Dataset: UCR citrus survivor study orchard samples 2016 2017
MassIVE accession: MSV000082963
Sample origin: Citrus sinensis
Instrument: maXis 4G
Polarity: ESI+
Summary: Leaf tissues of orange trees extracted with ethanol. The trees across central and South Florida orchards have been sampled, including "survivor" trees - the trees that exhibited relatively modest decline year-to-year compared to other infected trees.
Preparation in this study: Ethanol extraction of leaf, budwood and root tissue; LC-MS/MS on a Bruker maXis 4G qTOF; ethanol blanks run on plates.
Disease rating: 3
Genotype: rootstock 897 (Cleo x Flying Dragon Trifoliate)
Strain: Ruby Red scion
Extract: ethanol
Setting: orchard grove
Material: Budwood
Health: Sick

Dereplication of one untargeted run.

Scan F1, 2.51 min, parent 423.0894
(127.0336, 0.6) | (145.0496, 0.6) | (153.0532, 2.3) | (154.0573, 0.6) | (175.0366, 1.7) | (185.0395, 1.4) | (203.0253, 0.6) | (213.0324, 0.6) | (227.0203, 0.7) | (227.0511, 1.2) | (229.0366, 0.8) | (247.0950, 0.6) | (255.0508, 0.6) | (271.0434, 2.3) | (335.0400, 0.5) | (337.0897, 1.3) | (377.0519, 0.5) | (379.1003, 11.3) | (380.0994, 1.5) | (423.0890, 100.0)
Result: Ion C17H20NaO11+, likely [M+Na]+ of C17H20O11; structure open. Likely class: Organooxygen compounds. (p = 0.94).
Possible structures for C17H20O11 [M+Na]+ (probability): 0.21 COC(=O)c1ccccc1OC1OC(COC(=O)CC(=O)O)C(O)C(O)C1O (in silico); 0.79 something else
Annotated peaks: 145.0496 C6H9O4+; 175.0366 C8H8NaO3+; 271.0434 C11H11O8+; 335.0400 C15H11O9+; 337.0897 C14H18NaO8+; 379.1003 C16H20NaO9+; 423.0890 precursor

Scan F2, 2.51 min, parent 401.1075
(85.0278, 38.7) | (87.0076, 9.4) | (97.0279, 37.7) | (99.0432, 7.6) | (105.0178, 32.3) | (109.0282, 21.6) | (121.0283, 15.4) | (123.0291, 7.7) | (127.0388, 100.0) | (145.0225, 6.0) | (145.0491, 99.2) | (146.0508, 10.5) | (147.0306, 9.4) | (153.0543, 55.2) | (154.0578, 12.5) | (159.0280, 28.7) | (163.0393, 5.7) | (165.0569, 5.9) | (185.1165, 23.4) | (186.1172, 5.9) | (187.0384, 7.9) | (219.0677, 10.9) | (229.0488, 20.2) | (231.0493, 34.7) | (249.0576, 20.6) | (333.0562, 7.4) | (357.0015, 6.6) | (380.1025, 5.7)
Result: Ion C17H21O11+, likely [M+H]+ of C17H20O11; structure open. Likely class: Organooxygen compounds. (p = 0.97).
Possible structures for C17H20O11 [M+H]+ (probability): 0.18 COC(=O)c1ccccc1OC1OC(COC(=O)CC(=O)O)C(O)C(O)C1O (in silico); 0.82 something else
Annotated peaks: 85.0278 C4H5O2+; 87.0076 C3H3O3+; 97.0279 C5H5O2+; 99.0432 C5H7O2+; 105.0178 C3H5O4+; 109.0282 C6H5O2+; 121.0283 C7H5O2+; 123.0291 C3H7O5+; 127.0388 C6H7O3+; 145.0491 C6H9O4+; 153.0543 C8H9O3+; 159.0280 C6H7O5+; 163.0393 C9H7O3+; 185.1165 C10H17O3+; 187.0384 C11H7O3+; 231.0493 C9H11O7+

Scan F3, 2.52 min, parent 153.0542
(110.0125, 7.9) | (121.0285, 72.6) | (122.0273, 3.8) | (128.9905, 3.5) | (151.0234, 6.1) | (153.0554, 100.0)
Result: Ion formula C8H9O3+; adduct and structure open. Possibly formed in the source. (p = 0.92).
Annotated peaks: 121.0285 C7H5O2+; 153.0554 precursor

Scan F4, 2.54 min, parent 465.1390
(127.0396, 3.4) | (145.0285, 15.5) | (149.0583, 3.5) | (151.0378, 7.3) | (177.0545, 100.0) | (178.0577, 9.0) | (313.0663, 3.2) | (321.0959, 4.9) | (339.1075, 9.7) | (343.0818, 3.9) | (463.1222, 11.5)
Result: Ion C22H25O11+, likely [M+H]+ of C22H24O11; structure open. Likely class: Cinnamic acids and derivatives. (p = 1.00).
Possible structures for C22H24O11 [M+H]+ (probability): 0.49 COc1cc(C=CC(=O)OCC2OC(Oc3c(C)occc3=O)C(O)C(O)C2O)ccc1O; 0.51 something else
Annotated peaks: 145.0285 C9H5O2+; 151.0378 C8H7O3+; 177.0545 C10H9O3+; 321.0959 C16H17O7+; 339.1075 C16H19O8+

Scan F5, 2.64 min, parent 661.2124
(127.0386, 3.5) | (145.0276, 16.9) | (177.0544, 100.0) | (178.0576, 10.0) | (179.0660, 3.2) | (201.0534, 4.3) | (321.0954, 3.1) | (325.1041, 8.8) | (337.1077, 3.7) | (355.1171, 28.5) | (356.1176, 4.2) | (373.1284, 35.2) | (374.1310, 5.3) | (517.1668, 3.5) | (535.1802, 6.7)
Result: Ion formula C32H37O15+; adduct and structure open. (p = 0.98).
Annotated peaks: 145.0276 C9H5O2+; 177.0544 C10H9O3+; 201.0534 C12H9O3+; 355.1171 C20H19O6+; 373.1284 C20H21O7+; 535.1802 C26H31O12+

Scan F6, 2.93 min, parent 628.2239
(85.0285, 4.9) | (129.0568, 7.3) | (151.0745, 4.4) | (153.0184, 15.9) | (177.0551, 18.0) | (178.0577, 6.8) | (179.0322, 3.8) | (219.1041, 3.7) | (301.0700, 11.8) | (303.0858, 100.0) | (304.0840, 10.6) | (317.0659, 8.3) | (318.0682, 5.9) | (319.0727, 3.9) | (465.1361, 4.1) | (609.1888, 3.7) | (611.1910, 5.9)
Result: Tentative: Hesperidin (C28H34O15, [M+NH4]+), COc1ccc(C2CC(=O)c3c(O)cc(OC4OC(COC5OC(C)C(O)C(O)C5O)C(O)C(O)C4O)cc3O2)cc1O, or a close isomer. The spectrum does not separate it from 7-[(2-O-alpha-L-Rhamnopyranosyl-beta-D-glucopyranosyl)oxy]-4',5-dihydroxy-3'-methoxyflavanone (COc1cc(C2CC(=O)c3c(O)cc(OC4OC(CO)C(O)C(O)C4OC4OC(C)C(O)C(O)C4O)cc3O2)ccc1O). Compound class: Phenylpropanoids and polyketides > Flavonoids.
Annotated peaks: 85.0285 C4H5O2+; 151.0745 C9H11O2+; 153.0184 C7H5O4+; 177.0551 C10H9O3+; 303.0858 C16H15O6+

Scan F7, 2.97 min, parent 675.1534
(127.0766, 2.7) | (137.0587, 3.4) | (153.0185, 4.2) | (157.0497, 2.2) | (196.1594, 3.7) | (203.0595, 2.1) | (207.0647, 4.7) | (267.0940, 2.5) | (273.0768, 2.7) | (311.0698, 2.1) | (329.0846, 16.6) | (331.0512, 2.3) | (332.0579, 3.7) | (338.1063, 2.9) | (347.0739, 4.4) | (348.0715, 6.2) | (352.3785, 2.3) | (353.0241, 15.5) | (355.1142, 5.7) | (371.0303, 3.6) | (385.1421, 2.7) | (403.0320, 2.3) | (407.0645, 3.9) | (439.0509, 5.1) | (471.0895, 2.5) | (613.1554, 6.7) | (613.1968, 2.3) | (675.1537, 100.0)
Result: Ion C29H32NaO17+, likely [M+Na]+ of C29H32O17; structure open. (p = 0.99).
Possible structures for C29H32O17 [M+Na]+ (probability): 0.44 COc1cc(-c2oc3c(OC)c(O)cc(O)c3c(=O)c2OC2OC(COC(=O)CC(C)(O)CC(=O)O)C(O)C(O)C2O)ccc1O; 0.03 COc1cc(-c2oc3cc(O)c(OC)c(O)c3c(=O)c2OC2OC(COC(=O)CC(C)(O)COC=O)C(O)C(O)C2O)ccc1O (in silico); 0.53 something else
Annotated peaks: 137.0587 C8H9O2+; 153.0185 C7H5O4+; 157.0497 C7H9O4+; 207.0647 C11H11O4+; 311.0698 C21H11O3+; 329.0846 C12H18NaO9+; 347.0739 C15H16NaO8+; 355.1142 C18H20NaO6+; 385.1421 C25H21O4+; 403.0320 C9H16NaO16+; 407.0645 C9H20NaO16+; 439.0509 C18H15O13+; 471.0895 C21H20NaO11+; 675.1537 precursor

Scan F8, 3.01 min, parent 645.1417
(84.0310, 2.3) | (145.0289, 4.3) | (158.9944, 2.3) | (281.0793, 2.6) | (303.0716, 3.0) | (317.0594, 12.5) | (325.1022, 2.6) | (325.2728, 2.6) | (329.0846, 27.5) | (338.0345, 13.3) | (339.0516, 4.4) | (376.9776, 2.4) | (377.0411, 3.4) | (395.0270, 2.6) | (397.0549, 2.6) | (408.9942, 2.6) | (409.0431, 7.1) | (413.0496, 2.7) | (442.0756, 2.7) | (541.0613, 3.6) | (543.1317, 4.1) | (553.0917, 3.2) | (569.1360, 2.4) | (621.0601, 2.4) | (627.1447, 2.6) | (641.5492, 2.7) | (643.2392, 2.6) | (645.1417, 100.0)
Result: Ion C28H30NaO16+, likely [M+Na]+ of C28H30O16; structure open. (p = 0.97).
Annotated peaks: 145.0289 C9H5O2+; 303.0716 C12H15O9+; 329.0846 C12H18NaO9+; 339.0516 C9H16NaO12+; 397.0549 C20H13O9+; 413.0496 C20H13O10+; 645.1417 precursor

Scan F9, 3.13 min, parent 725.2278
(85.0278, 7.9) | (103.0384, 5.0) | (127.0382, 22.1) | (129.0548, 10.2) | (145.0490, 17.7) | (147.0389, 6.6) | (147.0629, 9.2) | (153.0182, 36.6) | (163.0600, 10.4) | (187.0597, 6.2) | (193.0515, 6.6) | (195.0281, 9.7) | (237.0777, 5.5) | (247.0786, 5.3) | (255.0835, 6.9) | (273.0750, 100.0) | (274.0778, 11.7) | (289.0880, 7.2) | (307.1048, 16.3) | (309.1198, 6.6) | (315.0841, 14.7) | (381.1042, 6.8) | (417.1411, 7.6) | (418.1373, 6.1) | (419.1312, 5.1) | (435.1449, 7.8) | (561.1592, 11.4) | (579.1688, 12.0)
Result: Tentative: Melitidin (C33H40O18, [M+H]+), CC1OC(OC2C(Oc3cc(O)c4c(c3)OC(c3ccc(O)cc3)CC4=O)OC(COC(=O)CC(C)(O)CC(=O)O)C(O)C2O)C(O)C(O)C1O, or a close isomer. Compound class: Phenylpropanoids and polyketides > Flavonoids.
Annotated peaks: 85.0278 C4H5O2+; 103.0384 C4H7O3+; 127.0382 C6H7O3+; 129.0548 C6H9O3+; 145.0490 C6H9O4+; 153.0182 C7H5O4+; 163.0600 C6H11O5+; 187.0597 C8H11O5+; 195.0281 C9H7O5+; 273.0750 C15H13O5+; 435.1449 C25H23O7+; 561.1592 C27H29O13+; 579.1688 C27H31O14+

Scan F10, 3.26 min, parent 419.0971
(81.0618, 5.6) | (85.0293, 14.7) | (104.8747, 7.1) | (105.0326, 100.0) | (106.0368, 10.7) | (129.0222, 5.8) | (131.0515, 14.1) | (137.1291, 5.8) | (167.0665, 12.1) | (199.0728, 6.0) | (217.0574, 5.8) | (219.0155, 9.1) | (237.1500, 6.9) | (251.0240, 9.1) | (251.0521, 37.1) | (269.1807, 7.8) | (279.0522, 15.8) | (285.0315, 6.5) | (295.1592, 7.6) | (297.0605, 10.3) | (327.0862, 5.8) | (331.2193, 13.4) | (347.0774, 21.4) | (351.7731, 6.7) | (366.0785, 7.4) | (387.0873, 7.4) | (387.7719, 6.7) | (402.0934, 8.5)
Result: Ion formula C20H19O10+; adduct and structure open. (p = 0.97).
Annotated peaks: 85.0293 C4H5O2+; 105.0326 C7H5O+; 297.0605 C13H13O8+; 327.0862 C18H15O6+

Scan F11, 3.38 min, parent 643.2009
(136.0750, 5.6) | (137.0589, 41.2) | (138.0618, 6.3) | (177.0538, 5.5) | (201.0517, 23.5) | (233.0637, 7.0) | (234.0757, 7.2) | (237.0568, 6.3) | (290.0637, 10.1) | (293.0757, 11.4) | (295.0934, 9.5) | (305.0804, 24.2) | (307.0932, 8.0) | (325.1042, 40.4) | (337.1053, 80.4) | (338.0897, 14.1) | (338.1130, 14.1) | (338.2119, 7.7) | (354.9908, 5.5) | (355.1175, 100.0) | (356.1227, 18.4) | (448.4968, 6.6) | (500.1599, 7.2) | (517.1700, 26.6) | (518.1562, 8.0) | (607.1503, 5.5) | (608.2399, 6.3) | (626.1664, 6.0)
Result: Ion formula C32H35O14+; adduct and structure open. Likely class: 2-arylbenzofuran flavonoids. (p = 0.98).
Annotated peaks: 137.0589 C8H9O2+; 177.0538 C10H9O3+; 290.0637 C11H14O9+•; 305.0804 C19H13O4+; 337.1053 C20H17O5+; 355.1175 C20H19O6+; 517.1700 C26H29O11+

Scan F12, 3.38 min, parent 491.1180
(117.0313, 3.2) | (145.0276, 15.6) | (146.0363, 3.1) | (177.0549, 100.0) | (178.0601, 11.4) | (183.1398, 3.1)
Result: Ion formula C23H23O12+; adduct and structure open. Likely class: Cinnamic acids and derivatives. (p = 0.98).
Annotated peaks: 145.0276 C9H5O2+; 177.0549 C10H9O3+

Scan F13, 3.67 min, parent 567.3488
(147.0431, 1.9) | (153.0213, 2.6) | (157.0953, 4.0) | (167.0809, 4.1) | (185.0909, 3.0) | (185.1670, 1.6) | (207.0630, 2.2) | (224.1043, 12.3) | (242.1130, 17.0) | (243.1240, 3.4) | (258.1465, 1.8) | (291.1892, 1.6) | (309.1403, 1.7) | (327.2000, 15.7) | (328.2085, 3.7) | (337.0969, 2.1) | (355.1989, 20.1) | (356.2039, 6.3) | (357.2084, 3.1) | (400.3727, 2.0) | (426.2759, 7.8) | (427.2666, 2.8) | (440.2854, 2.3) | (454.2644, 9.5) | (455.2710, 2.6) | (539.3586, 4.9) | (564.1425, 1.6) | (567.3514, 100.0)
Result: Ion C27H47N6O7+, likely [M+H]+ of C27H46N6O7; structure open. Likely class: Carboxylic acids and derivatives. (p = 0.95).
Possible structures for C27H46N6O7 [M+H]+ (probability): 0.09 Cyclo(glycylleucylvalylleucylprolylseryl), CC(C)CC1N=C(O)C(C(C)C)N=C(O)C(CC(C)C)N=C(O)CN=C(O)C(CO)N=C(O)C2CCCN2C1=O; 0.06 CCC(C)C1NC(=O)CNC(=O)C(CO)NC(=O)C2CCCN2C(=O)C(C(C)CC)NC(=O)C(C(C)C)NC1=O (in silico); 0.85 something else
Annotated peaks: 147.0431 C9H7O2+; 167.0809 C8H11N2O2+; 207.0630 C7H7N6O2+; 224.1043 C12H16O4+•; 242.1130 C10H16N3O4+; 243.1240 C13H15N4O+; 309.1403 C10H21N4O7+; 328.2085 C12H30N3O7+; 355.1989 C18H29NO6+•; 426.2759 C25H36N3O3+; 427.2666 C19H35N6O5+; 440.2854 C21H38N5O5+; 454.2644 C21H36N5O6+; 567.3514 precursor

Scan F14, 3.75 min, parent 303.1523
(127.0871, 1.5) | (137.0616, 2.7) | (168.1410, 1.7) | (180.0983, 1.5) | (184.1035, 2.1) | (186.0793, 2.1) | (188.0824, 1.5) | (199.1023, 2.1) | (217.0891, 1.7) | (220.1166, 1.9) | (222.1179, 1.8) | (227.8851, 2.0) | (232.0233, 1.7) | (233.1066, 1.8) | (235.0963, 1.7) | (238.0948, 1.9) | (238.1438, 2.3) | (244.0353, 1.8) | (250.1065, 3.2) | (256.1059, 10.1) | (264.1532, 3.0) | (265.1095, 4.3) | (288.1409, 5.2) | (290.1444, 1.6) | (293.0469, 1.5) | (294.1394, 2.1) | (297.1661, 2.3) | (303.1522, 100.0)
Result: No annotation.

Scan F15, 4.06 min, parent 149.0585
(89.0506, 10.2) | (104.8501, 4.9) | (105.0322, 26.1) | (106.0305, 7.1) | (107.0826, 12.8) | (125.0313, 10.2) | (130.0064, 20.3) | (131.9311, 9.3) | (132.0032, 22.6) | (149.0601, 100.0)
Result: Not annotated.

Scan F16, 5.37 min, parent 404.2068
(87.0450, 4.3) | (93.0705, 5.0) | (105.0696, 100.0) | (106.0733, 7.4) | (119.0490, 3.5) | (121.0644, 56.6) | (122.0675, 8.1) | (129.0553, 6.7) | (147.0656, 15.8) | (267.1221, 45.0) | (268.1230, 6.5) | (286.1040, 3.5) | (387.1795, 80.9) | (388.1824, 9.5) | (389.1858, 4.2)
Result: Ion C22H30NO6+, likely [M+NH4]+ of C22H26O6; structure open. (p = 0.97).
Possible structures for C22H26O6 [M+NH4]+ (probability): 0.47 Cc1ccc(C2OC3COC(c4ccc(C)cc4)OC3C(C(O)CO)O2)cc1; 0.06 Cc1cccc(C2OC3COC(c4cccc(C)c4)OC3C(C(O)CO)O2)c1; 0.05 Cc1ccccc1C1OC2COC(c3ccccc3C)OC2C(C(O)CO)O1; 0.04 Cc1ccc(C2OCC(C3OC(c4ccc(C)cc4)OC3C(O)CO)O2)cc1; 0.38 something else
Annotated peaks: 93.0705 C7H9+; 105.0696 C8H9+; 121.0644 C8H9O+; 129.0553 C6H9O3+; 147.0656 C6H11O4+; 267.1221 C14H19O5+; 387.1795 C22H27O6+

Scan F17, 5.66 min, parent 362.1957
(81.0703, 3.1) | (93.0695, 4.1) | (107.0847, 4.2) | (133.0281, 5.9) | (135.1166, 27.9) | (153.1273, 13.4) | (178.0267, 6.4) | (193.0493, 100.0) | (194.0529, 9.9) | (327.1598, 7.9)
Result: Ion C20H28NO5+, likely [M+NH4]+ of C20H24O5; structure open. Likely class: Coumarins and derivatives. (p = 0.99).
Annotated peaks: 93.0695 C7H9+; 107.0847 C8H11+; 133.0281 C8H5O2+; 135.1166 C10H15+; 153.1273 C10H17O+; 193.0493 C10H9O4+; 327.1598 C20H23O4+

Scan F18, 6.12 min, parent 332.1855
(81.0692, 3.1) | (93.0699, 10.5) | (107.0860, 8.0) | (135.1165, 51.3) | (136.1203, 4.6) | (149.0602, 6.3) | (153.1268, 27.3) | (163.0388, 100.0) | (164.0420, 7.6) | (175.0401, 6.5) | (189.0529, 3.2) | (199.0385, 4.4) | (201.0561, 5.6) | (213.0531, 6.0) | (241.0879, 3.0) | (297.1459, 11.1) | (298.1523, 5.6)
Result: Ion C19H26NO4+, likely [M+NH4]+ of C19H22O4; structure open. (p = 0.99).
Possible structures for C19H22O4 [M+NH4]+ (probability): 0.10 CC(=CCOc1ccc2ccc(=O)oc2c1)CCC1OC1(C)C; 0.03 C=C(C)C(O)CCC(C)=CCOc1ccc2ccc(=O)oc2c1; 0.87 something else
Annotated peaks: 93.0699 C7H9+; 107.0860 C8H11+; 135.1165 C10H15+; 149.0602 C9H9O2+; 153.1268 C10H17O+; 163.0388 C9H7O3+

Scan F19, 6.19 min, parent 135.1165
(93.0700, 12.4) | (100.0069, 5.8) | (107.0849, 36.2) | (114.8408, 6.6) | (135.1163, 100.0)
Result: Ion formula C10H15+; adduct and structure open. (p = 0.99).
Annotated peaks: 93.0700 C7H9+; 107.0849 C8H11+; 135.1163 precursor

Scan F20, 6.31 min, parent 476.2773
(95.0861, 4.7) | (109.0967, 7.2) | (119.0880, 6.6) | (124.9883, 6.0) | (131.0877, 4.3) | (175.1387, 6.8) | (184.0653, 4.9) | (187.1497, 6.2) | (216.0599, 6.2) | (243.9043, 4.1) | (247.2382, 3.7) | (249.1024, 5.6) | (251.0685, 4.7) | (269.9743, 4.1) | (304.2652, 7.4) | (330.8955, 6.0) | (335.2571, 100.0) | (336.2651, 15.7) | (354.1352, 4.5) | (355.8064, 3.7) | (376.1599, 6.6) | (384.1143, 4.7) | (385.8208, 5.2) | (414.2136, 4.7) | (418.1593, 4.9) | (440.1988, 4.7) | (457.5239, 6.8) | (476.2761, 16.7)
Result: lysophosphatidylethanolamine; LPE 18:3; C23H42NO7P; [M+H]+.
Annotated peaks: 95.0861 C7H11+; 251.0685 C9H16O6P+; 335.2571 C21H35O3+; 336.2651 C17H39NO3P+; 476.2761 precursor

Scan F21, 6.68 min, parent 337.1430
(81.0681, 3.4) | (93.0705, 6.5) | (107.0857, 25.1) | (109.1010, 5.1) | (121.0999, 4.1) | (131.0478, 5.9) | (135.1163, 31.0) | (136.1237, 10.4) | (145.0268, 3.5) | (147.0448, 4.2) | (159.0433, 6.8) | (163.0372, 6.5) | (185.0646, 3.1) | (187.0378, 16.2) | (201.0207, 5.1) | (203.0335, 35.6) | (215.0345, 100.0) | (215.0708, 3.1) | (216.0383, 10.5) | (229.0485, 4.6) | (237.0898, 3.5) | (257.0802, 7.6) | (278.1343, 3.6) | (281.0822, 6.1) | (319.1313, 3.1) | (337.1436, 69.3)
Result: Ion formula C21H21O4+; adduct and structure open. (p = 1.00).
Annotated peaks: 93.0705 C7H9+; 107.0857 C8H11+; 109.1010 C8H13+; 135.1163 C10H15+; 147.0448 C9H7O2+; 159.0433 C10H7O2+; 187.0378 C11H7O3+; 203.0335 C11H7O4+; 215.0345 C12H7O4+; 229.0485 C13H9O4+; 257.0802 C15H13O4+; 337.1436 precursor

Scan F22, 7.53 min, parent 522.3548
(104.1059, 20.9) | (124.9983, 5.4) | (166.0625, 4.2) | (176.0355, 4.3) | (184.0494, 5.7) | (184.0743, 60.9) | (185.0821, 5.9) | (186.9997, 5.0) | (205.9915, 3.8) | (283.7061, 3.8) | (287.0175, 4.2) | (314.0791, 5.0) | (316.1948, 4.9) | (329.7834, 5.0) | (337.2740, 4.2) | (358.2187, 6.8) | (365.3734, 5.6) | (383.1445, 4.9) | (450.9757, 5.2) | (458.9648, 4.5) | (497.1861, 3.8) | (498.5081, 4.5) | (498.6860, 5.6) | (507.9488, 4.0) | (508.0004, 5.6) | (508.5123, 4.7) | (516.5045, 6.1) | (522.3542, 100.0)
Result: Lipid: LPC 18:1 (C26H52NO7P, [M+H]+).
Annotated peaks: 104.1059 C5H14NO+; 166.0625 C5H13NO3P+; 186.9997 C3H8O7P+; 337.2740 C21H37O3+; 522.3542 precursor

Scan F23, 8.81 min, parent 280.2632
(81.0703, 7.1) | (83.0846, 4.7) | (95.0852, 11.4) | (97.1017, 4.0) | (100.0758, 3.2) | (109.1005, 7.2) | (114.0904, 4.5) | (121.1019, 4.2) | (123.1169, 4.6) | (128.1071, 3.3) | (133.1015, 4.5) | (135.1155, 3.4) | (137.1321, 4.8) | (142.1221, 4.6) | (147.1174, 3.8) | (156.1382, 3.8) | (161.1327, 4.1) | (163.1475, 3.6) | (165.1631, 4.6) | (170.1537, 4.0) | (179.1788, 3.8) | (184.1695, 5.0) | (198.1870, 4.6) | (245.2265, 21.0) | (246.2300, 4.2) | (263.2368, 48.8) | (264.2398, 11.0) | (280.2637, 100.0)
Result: Ion formula C18H34NO+; adduct and structure open. (p = 1.00).
Annotated peaks: 81.0703 C6H9+; 83.0846 C6H11+; 95.0852 C7H11+; 97.1017 C7H13+; 100.0758 C5H10NO+; 109.1005 C8H13+; 114.0904 C6H12NO+; 121.1019 C9H13+; 123.1169 C9H15+; 128.1071 C7H14NO+; 133.1015 C10H13+; 137.1321 C10H17+; 142.1221 C8H16NO+; 147.1174 C11H15+; 156.1382 C9H18NO+; 163.1475 C12H19+; 165.1631 C12H21+; 170.1537 C10H20NO+; 179.1788 C13H23+; 184.1695 C11H22NO+; 245.2265 C18H29+; 263.2368 C18H31O+; 280.2637 precursor

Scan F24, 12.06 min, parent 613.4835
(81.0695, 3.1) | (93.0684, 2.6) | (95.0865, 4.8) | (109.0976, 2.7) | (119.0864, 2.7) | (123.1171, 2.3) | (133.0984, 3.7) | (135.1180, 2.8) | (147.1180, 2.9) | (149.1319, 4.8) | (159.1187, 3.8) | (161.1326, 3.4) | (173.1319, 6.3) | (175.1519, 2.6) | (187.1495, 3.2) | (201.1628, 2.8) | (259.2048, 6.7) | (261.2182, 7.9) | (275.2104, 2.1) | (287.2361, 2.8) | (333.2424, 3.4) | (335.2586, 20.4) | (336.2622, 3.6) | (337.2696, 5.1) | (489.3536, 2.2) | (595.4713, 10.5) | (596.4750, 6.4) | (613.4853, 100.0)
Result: Ion C39H65O5+, likely [M+H]+ of C39H64O5; structure open. Likely class: Glycerolipids. (p = 0.96).
Annotated peaks: 81.0695 C6H9+; 123.1171 C9H15+; 149.1319 C11H17+; 161.1326 C12H17+; 173.1319 C13H17+; 201.1628 C15H21+; 259.2048 C18H27O+; 287.2361 C20H31O+; 333.2424 C21H33O3+; 335.2586 C21H35O3+; 595.4713 C39H63O4+; 613.4853 precursor
